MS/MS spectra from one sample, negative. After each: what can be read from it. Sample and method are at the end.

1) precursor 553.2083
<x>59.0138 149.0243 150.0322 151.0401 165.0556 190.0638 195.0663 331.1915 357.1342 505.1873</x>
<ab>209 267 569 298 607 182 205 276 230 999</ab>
<annotation>"C2H3O2-" "C8H5O3-" "C8H6O3-•" "C8H7O3-" "C9H9O3-" "C11H10O3-•" "C10H11O4-" "C20H27O4-" "C20H21O6- (loss of C10H12O4)" "C29H29O8- (loss of CH4O2)"</annotation>
Assignment: Ion formula C30H33O10-; adduct and structure open. Confidence 0.99. Energy setting: 27.5.

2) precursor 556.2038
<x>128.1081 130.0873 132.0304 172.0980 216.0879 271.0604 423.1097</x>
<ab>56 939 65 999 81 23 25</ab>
<annotation>"C7H14NO-" "C6H12NO2-" "C4H6NO4-" "C8H14NO3-" "C9H14NO5-" "" ""</annotation>
Assignment: Level 4: C25H34NO13-. Energy setting: 27.5.

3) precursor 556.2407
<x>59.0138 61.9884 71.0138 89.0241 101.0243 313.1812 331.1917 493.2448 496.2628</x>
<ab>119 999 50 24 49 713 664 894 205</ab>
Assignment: No annotation. Energy setting: 27.5.

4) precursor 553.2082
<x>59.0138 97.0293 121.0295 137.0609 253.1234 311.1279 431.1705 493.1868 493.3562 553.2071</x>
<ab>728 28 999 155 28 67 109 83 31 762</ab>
<annotation>"C2H3O2-" "" "C7H5O2-" "C8H9O2-" "" "" "C23H27O8- (loss of C7H6O2)" "C28H29O8- (loss of C2H4O2)" "" "precursor"</annotation>
Assignment: Best ion formula, uncertain: C30H33O10-. Confidence 0.81. Energy setting: 27.5.
Structure candidates, most likely first: C=C1C(=O)C23C(=O)OCC4(C(OC(C)=O)CCC(C)(C)C4C=O)C2CCC1C3OC(=O)c1ccccc1 as [M+HCOO]-, p=13% | CC(=O)OC12C(OC(=O)c3ccccc3)CC3C(O)C1(OC3(C)C)C(C)(O)CC(OC(=O)c1ccccc1)C2O as [M-H]-, p=7% | other, p=80%

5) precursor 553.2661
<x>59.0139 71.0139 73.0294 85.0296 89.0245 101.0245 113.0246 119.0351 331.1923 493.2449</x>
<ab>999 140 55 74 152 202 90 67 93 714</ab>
<annotation>"C2H3O2-" "C3H3O2-" "C3H5O2-" "C4H5O2-" "C3H5O3-" "C4H5O3-" "C5H5O3-" "" "C20H27O4-" "C26H37O9- (loss of C2H4O2)"</annotation>
Assignment: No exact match. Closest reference: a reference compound, CC(O)C=CC1C(C)C(OC2OC(CO)C(O)C(O)C2O)C(O)CC1(C)C ([M+CH3COO]- 449.2392), shifted by +104.0262 (+C7H4O). So [M+CH3COO]- of C26H38O9. Treat the relationship as a lead only. Energy setting: 27.5.

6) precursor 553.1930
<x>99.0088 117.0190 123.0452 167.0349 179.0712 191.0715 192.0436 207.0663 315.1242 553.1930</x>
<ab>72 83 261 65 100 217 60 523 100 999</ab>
<annotation>"C4H3O3-" "C4H5O4-" "C7H7O2-" "C8H7O4-" "C10H11O3-" "C11H11O3-" "C10H8O4-•" "C11H11O4-" "C18H19O5-" "precursor"</annotation>
Assignment: Likely formula C26H34O13 ([M-H]-, ion C26H33O13-). Confidence 1.00. Energy setting: 27.5.

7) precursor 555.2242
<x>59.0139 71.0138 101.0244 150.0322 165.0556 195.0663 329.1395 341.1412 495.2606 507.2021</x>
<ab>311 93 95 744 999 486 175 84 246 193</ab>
<annotation>"C2H3O2-" "C3H3O2-" "C4H5O3-" "C8H6O3-•" "C9H9O3-" "C10H11O4-" "C19H21O5-" "" "" "C29H31O8- (loss of CH4O2)"</annotation>
Assignment: Likely formula C30H36O10 ([M-H]-, ion C30H35O10-). Confidence 0.93. Energy setting: 27.5.
Structure candidates for C30H36O10 [M-H]-, most likely first: COc1cc(CC2COC(c3ccc(OC(CO)C(O)c4ccc(O)c(OC)c4)c(OC)c3)C2CO)ccc1O, p=19% | COc1cc(C(O)C(CO)Oc2ccc(CC3COC(c4ccc(O)c(OC)c4)C3CO)cc2OC)ccc1O, p=3% | other, p=78%

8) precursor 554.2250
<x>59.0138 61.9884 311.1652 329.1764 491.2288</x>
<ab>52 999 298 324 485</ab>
<annotation>"C2H3O2-" "" "C20H23O3-" "C20H25O4-" ""</annotation>
Assignment: Formula only (level 4): ion C26H36NO12-; adduct uncertain. Energy setting: 27.5.

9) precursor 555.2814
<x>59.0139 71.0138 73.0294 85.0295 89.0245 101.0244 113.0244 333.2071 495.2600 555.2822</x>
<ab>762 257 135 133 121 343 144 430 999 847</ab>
<annotation>"C2H3O2-" "C3H3O2-" "C3H5O2-" "C4H5O2-" "C3H5O3-" "C4H5O3-" "C5H5O3-" "C20H29O4-" "C26H39O9- (loss of C2H4O2)" "precursor"</annotation>
Assignment: Ion formula C28H43O11-; adduct and structure open. Confidence 0.98. Energy setting: 27.5.

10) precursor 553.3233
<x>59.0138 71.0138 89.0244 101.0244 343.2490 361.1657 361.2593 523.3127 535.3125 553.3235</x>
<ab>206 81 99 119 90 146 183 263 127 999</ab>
<annotation>"C2H3O2-" "C3H3O2-" "C3H5O3-" "C4H5O3-" "C19H35O5-" "" "C19H37O6- (loss of C7H12O6)" "C25H47O11- (loss of CH2O)" "C26H47O11- (loss of H2O)" "precursor"</annotation>
Assignment: Likely formula C26H50O12 ([M-H]-, ion C26H49O12-). Confidence 0.93. Energy setting: 27.5.

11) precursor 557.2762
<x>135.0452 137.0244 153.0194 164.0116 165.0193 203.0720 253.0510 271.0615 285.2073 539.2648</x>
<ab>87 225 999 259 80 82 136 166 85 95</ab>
<annotation>"C8H7O2-" "C7H5O3-" "C7H5O4-" "" "C8H5O4-" "C12H11O3-" "C15H9O4-" "C15H11O5-" "C16H29O4-" "C31H39O8- (loss of H2O)"</annotation>
Assignment: Likely formula C31H42O9 ([M-H]-, ion C31H41O9-). Confidence 0.98. Energy setting: 27.5.

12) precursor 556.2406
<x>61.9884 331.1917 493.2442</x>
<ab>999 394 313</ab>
<annotation>"" "C20H27O4-" ""</annotation>
Assignment: Level 4: C26H38NO12-. Energy setting: 27.5.

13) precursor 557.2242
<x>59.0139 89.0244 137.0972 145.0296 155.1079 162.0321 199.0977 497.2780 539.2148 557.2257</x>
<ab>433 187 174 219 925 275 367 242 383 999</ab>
<annotation>"C2H3O2-" "C3H5O3-" "C9H13O-" "C9H5O2-" "C9H15O2-" "C9H6O3-•" "C10H15O4-" "" "C26H35O12- (loss of H2O)" "precursor"</annotation>
Assignment: Ion formula C26H37O13-; adduct and structure open. Confidence 1.00. Energy setting: 27.5.

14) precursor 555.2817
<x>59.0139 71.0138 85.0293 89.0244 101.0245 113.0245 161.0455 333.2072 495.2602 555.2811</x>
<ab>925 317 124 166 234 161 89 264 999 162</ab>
<annotation>"C2H3O2-" "C3H3O2-" "C4H5O2-" "C3H5O3-" "C4H5O3-" "C5H5O3-" "C6H9O5-" "C20H29O4-" "C26H39O9- (loss of C2H4O2)" "precursor"</annotation>
Assignment: Ion formula C28H43O11-; adduct and structure open. Confidence 0.98. Energy setting: 27.5.

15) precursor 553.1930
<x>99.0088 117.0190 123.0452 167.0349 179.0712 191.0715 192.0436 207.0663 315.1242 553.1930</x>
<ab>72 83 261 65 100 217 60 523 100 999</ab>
<annotation>"C4H3O3-" "C4H5O4-" "C7H7O2-" "C8H7O4-" "C10H11O3-" "C11H11O3-" "C10H8O4-•" "C11H11O4-" "C18H19O5-" "precursor"</annotation>
Assignment: Likely formula C26H34O13 ([M-H]-, ion C26H33O13-). Confidence 1.00. Energy setting: 27.5.

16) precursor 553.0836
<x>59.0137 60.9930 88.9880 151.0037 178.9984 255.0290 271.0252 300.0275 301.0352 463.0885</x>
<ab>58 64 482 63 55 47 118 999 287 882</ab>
<annotation>"C2H3O2-" "CHO3-" "C2HO4-" "" "" "" "" "C15H8O7-•" "C15H9O7-" "C21H19O12- (loss of C2H2O4)"</annotation>
Assignment: Best ion formula, uncertain: C23H21O16-. Confidence 0.73. Energy setting: 27.5.

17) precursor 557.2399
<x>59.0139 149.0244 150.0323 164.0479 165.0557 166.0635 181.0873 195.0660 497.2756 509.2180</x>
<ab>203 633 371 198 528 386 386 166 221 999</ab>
<annotation>"C2H3O2-" "C8H5O3-" "C8H6O3-•" "C9H8O3-•" "C9H9O3-" "C9H10O3-•" "C10H13O3-" "C10H11O4-" "" "C29H33O8- (loss of CH4O2)"</annotation>
Assignment: Likely formula C30H38O10 ([M-H]-, ion C30H37O10-). Confidence 0.94. Energy setting: 27.5.
Structure candidates for C30H38O10 [M-H]-, most likely first: COc1cc(C(O)C(CO)Oc2ccc(CC(CO)Oc3ccc(CCCO)cc3OC)cc2OC)ccc1O (in silico), p=13% | other, p=87%

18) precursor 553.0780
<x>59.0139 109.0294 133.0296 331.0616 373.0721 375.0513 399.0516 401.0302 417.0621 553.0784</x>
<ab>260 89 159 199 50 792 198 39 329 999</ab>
<annotation>"C2H3O2-" "C6H5O2-" "C8H5O2-" "C20H11O5-" "C22H13O6- (loss of C8H4O5)" "C21H11O7- (loss of C9H6O4)" "" "" "C23H13O8- (loss of C7H4O3)" "precursor"</annotation>
Assignment: Likely formula C30H18O11 ([M-H]-, ion C30H17O11-). Confidence 0.99. Energy setting: 27.5.

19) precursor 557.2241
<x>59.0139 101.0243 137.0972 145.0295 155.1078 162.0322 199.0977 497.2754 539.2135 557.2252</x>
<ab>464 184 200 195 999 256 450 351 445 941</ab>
<annotation>"C2H3O2-" "C4H5O3-" "C9H13O-" "C9H5O2-" "C9H15O2-" "C9H6O3-•" "C10H15O4-" "" "C26H35O12- (loss of H2O)" "precursor"</annotation>
Assignment: Ion formula C26H37O13-; adduct and structure open. Confidence 1.00. Energy setting: 27.5.

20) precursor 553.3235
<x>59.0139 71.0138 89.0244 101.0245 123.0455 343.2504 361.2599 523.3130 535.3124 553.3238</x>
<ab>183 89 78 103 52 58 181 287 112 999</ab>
<annotation>"C2H3O2-" "C3H3O2-" "C3H5O3-" "C4H5O3-" "C7H7O2-" "" "C19H37O6- (loss of C7H12O6)" "C25H47O11- (loss of CH2O)" "C26H47O11- (loss of H2O)" "precursor"</annotation>
Assignment: Likely formula C26H50O12 ([M-H]-, ion C26H49O12-). Confidence 0.96. Energy setting: 27.5.

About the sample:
Source given for the study: Taxus wallichiana var. chinensis
Mass spectrometer: Q Exactive
Data set: Reference metabolome of Taxus wallichiana var. chinensis, several tissues, redundant spectra removed
